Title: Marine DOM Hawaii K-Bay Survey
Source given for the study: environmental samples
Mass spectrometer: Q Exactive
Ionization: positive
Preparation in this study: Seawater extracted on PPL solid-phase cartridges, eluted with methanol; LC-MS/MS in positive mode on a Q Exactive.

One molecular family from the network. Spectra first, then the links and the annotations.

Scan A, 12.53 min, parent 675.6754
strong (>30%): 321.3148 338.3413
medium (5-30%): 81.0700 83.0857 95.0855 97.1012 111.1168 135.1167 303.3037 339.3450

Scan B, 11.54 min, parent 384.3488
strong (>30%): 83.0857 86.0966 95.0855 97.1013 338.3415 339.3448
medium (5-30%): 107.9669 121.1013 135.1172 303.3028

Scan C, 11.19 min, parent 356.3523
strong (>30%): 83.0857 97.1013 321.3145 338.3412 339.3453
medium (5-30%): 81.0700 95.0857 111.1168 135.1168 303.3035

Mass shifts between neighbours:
C to B: +27.9965, +CO
C to A: +319.3232, +C22H41N

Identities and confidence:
B: [M+H]+ of C23H45NO3; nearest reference CCCCCCCCCCCCCCCCC(=O)NC(CC(C)C)C(=O)O, or a close isomer. Chain isomers are possible.
C: Likely formula C22H45NO2 ([M+H]+, ion C22H46NO2+). Likely class: Fatty Acyls.
A: Composition C44H87N2O2+; not identified further. Likely class: Fatty Acyls. Estimated probability 0.99.
